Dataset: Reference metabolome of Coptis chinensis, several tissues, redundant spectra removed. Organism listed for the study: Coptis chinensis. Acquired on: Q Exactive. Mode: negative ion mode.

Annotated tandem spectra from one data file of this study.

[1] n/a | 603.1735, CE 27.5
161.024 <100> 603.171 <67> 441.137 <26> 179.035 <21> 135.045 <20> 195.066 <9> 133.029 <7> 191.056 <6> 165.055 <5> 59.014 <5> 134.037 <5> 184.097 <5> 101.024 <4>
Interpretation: Unassigned.

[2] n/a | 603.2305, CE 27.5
297.098 <100> [C14H17O7-] 59.014 <73> [C2H3O2-] 179.071 <48> [C10H11O3-] 164.048 <44> [C9H8O3-•] 469.172 <41> [C22H29O11-] 205.051 <30> [C11H9O4-] 223.061 <17> [C11H11O5-] 89.024 <13> [C3H5O3-] 543.211 <10> [C25H35O13- loss of C2H4O2] 101.025 <10> [C4H5O3-] 511.257 <9> 71.014 <9> [C3H3O2-] 190.027 <8> 149.024 <6> [C8H5O3-] 603.224 <6> [precursor] 113.024 <5> [C5H5O3-]
Interpretation: The ion is C27H39O15-.

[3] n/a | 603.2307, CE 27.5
195.066 <100> [C10H11O4-] 441.177 <58> [C21H29O10-] 136.053 <7> 177.055 <7> [C10H9O3-] 131.071 <5> [C6H11O3-] 135.046 <5> [C8H7O2-] 59.014 <5> [C2H3O2-] 71.014 <4> [C3H3O2-]
Interpretation: C27H39O15-; most likely C27H40O15 as [M-H]-. No structure assigned.

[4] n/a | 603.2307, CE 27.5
297.098 <100> [C14H17O7-] 59.014 <73> [C2H3O2-] 179.071 <67> [C10H11O3-] 469.172 <57> [C22H29O11-] 164.048 <51> [C9H8O3-•] 205.051 <46> [C11H9O4-] 223.061 <14> [C11H11O5-] 190.028 <13> [C10H6O4-•] 96.960 <7> 543.209 <6> [C25H35O13- loss of C2H4O2] 222.053 <6> 149.024 <5> [C8H5O3-] 208.038 <5> 98.956 <5>
Interpretation: The ion is C27H39O15-.

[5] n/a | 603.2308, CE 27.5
297.098 <100> [C14H17O7-] 469.172 <100> [C22H29O11-] 59.014 <77> [C2H3O2-] 179.071 <73> [C10H11O3-] 164.048 <70> [C9H8O3-•] 205.051 <67> [C11H9O4-] 183.066 <65> [C9H11O4-] 223.062 <24> [C11H11O5-] 71.014 <22> [C3H3O2-] 89.025 <19> [C3H5O3-] 101.024 <15> [C4H5O3-] 173.118 <15> [C9H17O3-] 190.027 <15> [C10H6O4-•] 181.051 <15> [C9H9O4-] 182.058 <12> [C9H10O4-•] 559.187 <11> 113.025 <10> [C5H5O3-] 119.035 <9> [C4H7O4-] 543.210 <9> [C25H35O13- loss of C2H4O2] 173.045 <9> [C7H9O5-] 149.025 <8> [C8H5O3-] 222.054 <5> 339.182 <5> [C18H27O6-] 111.009 <4> [C5H3O3-]
Interpretation: The ion is C27H39O15-.

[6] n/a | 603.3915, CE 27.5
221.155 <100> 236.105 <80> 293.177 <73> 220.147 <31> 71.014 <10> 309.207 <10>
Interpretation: Not annotated.

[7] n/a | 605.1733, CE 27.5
605.173 <100> [precursor] 193.051 <53> [C10H9O4-] 113.024 <18> [C5H5O3-] 249.061 <18> [C9H13O8-] 443.120 <18> [C19H23O12-] 267.071 <17> 134.037 <16> [C8H6O2-•] 85.029 <14> [C4H5O2-] 149.061 <12> [C9H9O2-] 175.040 <11> [C10H7O3-] 75.009 <10> [C2H3O3-] 99.009 <9> [C4H3O3-] 71.014 <9> [C3H3O2-] 59.014 <9> [C2H3O2-] 178.027 <5> [C9H6O4-•] 135.045 <4> [C8H7O2-] 72.993 <4> [C2HO3-] 179.035 <4> [C9H7O4-] 95.014 <4> [C5H3O2-] 89.024 <4> [C3H5O3-] 117.019 <3> [C4H5O4-] 87.009 <3> [C3H3O3-] 425.111 <3> [C19H21O11-] 115.003 <3> [C4H3O4-] 161.025 <3> [C9H5O3-] 103.004 <2> [C3H3O4-]
Interpretation: C25H33O17-; most likely C25H34O17 as [M-H]-. No structure assigned.

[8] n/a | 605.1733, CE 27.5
605.173 <100> [precursor] 193.051 <48> [C10H9O4-] 443.121 <24> [C19H23O12-] 267.071 <21> 113.024 <19> [C5H5O3-] 249.062 <19> [C9H13O8-] 134.038 <17> [C8H6O2-•] 85.029 <12> [C4H5O2-] 175.040 <11> [C10H7O3-] 75.008 <11> [C2H3O3-] 99.009 <10> [C4H3O3-] 149.061 <9> [C9H9O2-] 71.014 <8> [C3H3O2-] 59.014 <7> [C2H3O2-] 178.027 <7> [C9H6O4-•] 161.025 <3> [C9H5O3-] 87.008 <3> [C3H3O3-] 383.132 <3> 117.019 <2> [C4H5O4-] 179.035 <2> [C9H7O4-]
Interpretation: C25H33O17-; most likely C25H34O17 as [M-H]-. No structure assigned.

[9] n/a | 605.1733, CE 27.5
605.173 <100> [precursor] 193.051 <47> [C10H9O4-] 249.061 <20> [C9H13O8-] 163.040 <20> [C9H7O3-] 267.070 <19> 443.119 <19> [C19H23O12-] 113.024 <18> [C5H5O3-] 134.037 <17> [C8H6O2-•] 85.030 <17> [C4H5O2-] 59.014 <14> [C2H3O2-] 149.060 <12> [C9H9O2-] 175.039 <12> [C10H7O3-] 75.009 <11> [C2H3O3-] 119.050 <11> [C8H7O-] 71.014 <9> [C3H3O2-] 99.009 <9> [C4H3O3-] 209.030 <6> [C6H9O8-] 87.009 <5> [C3H3O3-] 161.024 <5> [C9H5O3-] 135.045 <4> [C8H7O2-] 89.024 <4> [C3H5O3-] 227.140 <4> 425.110 <4> [C19H21O11-] 178.027 <4> 179.035 <4> [C9H7O4-] 191.020 <2> [C6H7O7-] 95.014 <2> [C5H3O2-] 231.050 <2>
Interpretation: C25H33O17-; most likely C25H34O17 as [M-H]-. No structure assigned.

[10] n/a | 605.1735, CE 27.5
605.172 <100> [precursor] 193.051 <51> [C10H9O4-] 383.136 <25> [C18H23O9-] 165.055 <22> [C9H9O3-] 113.024 <21> [C5H5O3-] 249.062 <20> [C9H13O8-] 267.071 <19> 443.119 <18> [C19H23O12-] 134.037 <17> [C8H6O2-•] 137.025 <16> [C7H5O3-] 149.061 <14> [C9H9O2-] 85.029 <13> [C4H5O2-] 99.009 <12> [C4H3O3-] 75.009 <11> [C2H3O3-] 59.014 <11> [C2H3O2-] 71.014 <9> [C3H3O2-] 116.929 <8> 175.040 <8> [C10H7O3-] 150.032 <7> [C8H6O3-•] 163.041 <7> [C9H7O3-] 425.110 <5> [C19H21O11-] 178.026 <5> 72.993 <4> [C2HO3-] 161.024 <4> [C9H5O3-] 89.024 <4> [C3H5O3-] 409.150 <4> [C20H25O9-] 179.034 <4> [C9H7O4-] 95.013 <2> [C5H3O2-]
Interpretation: C25H33O17-; most likely C25H34O17 as [M-H]-. No structure assigned.

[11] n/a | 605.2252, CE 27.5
163.040 <100> [C9H7O3-] 507.187 <75> [C25H31O11- loss of C5H6O2] 119.050 <48> [C8H7O-] 72.993 <24> [C2HO3-] 145.030 <18> [C9H5O2-] 605.229 <5> [precursor]
Interpretation: The ion is C30H37O13-.

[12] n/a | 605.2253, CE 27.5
163.040 <100> [C9H7O3-] 507.187 <71> [C25H31O11- loss of C5H6O2] 119.050 <54> [C8H7O-] 145.030 <19> [C9H5O2-] 605.224 <7> [precursor] 71.014 <4> [C3H3O2-] 59.014 <4> [C2H3O2-]
Interpretation: The ion is C30H37O13-.

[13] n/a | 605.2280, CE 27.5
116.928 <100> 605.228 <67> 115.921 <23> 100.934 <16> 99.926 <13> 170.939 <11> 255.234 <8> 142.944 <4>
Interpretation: Unknown.

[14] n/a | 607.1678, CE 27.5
217.035 <100> [C8H9O7-] 127.040 <79> [C6H7O3-] 155.035 <57> [C7H7O4-] 83.050 <31> [C5H7O-] 145.030 <31> [C9H5O2-] 199.025 <26> [C8H7O6-] 111.045 <25> [C6H7O2-] 445.151 <24> [C23H25O9-] 72.993 <23> [C2HO3-] 115.040 <13> [C5H7O3-] 129.056 <9> [C6H9O3-] 163.040 <6> [C9H7O3-] 607.169 <5> [precursor] 137.024 <4> [C7H5O3-] 171.030 <4> [C7H7O5-]
Interpretation: C28H31O15-; most likely C28H32O15 as [M-H]-. No structure assigned.

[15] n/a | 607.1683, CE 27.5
127.040 <100> [C6H7O3-] 217.035 <79> [C8H9O7-] 155.035 <70> [C7H7O4-] 199.025 <60> [C8H7O6-] 111.045 <38> [C6H7O2-] 407.136 <34> [C20H23O9-] 151.040 <21> [C8H7O3-] 83.050 <19> [C5H7O-] 72.993 <17> [C2HO3-] 165.056 <10> [C9H9O3-] 115.040 <9> [C5H7O3-] 145.030 <8> [C9H5O2-] 137.024 <8> [C7H5O3-] 149.061 <6> [C9H9O2-] 59.014 <5> [C2H3O2-]
Interpretation: The ion is C28H31O15-.

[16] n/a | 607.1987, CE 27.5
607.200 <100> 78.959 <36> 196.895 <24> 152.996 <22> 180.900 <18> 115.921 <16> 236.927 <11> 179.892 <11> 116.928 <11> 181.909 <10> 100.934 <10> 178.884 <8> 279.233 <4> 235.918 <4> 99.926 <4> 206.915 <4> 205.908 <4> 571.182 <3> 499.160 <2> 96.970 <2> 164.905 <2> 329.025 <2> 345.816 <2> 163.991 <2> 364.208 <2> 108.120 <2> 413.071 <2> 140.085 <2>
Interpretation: Unknown.

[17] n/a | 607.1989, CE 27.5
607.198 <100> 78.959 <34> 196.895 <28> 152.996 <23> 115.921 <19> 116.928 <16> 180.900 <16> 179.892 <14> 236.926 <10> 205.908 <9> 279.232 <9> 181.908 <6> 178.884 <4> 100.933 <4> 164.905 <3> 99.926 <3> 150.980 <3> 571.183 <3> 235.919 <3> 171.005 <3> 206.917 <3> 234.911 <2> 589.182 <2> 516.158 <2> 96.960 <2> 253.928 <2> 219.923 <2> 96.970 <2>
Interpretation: No annotation.

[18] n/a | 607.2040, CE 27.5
223.061 <100> [C11H11O5-] 164.048 <97> [C9H8O3-•] 607.202 <36> [precursor] 149.024 <33> [C8H5O3-] 299.057 <16> [C16H11O6-] 190.027 <14> [C10H6O4-•] 205.051 <14> [C11H9O4-] 179.071 <10> [C10H11O3-] 284.032 <8> 183.103 <8> [C10H15O3-] 147.045 <6> [C9H7O2-] 71.014 <6> [C3H3O2-] 101.025 <5> [C4H5O3-]
Interpretation: Best ion formula, uncertain: C29H35O14-.

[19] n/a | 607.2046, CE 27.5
193.051 <100> [C10H9O4-] 134.037 <77> [C8H6O2-•] 607.204 <40> [precursor] 175.040 <20> [C10H7O3-] 149.061 <12> [C9H9O2-] 160.017 <9> 178.027 <5> 413.144 <5> [C19H25O10-] 117.034 <5> [C8H5O-] 59.014 <4> [C2H3O2-]
Interpretation: C29H35O14-; most likely C29H36O14 as [M-H]-. No structure assigned.

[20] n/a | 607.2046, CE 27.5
193.051 <100> [C10H9O4-] 134.037 <88> [C8H6O2-•] 607.204 <37> [precursor] 175.040 <20> [C10H7O3-] 149.061 <15> [C9H9O2-] 137.025 <9> [C7H5O3-] 160.016 <9> 59.014 <8> [C2H3O2-] 571.208 <7> 413.145 <6> [C19H25O10-] 178.027 <5> 99.009 <5> [C4H3O3-] 117.034 <5> [C8H5O-] 71.014 <4> [C3H3O2-]
Interpretation: C29H35O14-; most likely C29H36O14 as [M-H]-. No structure assigned. Class: Cinnamic acids and derivatives.

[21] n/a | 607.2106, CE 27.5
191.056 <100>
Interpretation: Unknown.

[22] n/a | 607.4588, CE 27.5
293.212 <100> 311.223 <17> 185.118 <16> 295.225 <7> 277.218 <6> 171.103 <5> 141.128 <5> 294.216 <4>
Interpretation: No confident match or formula.
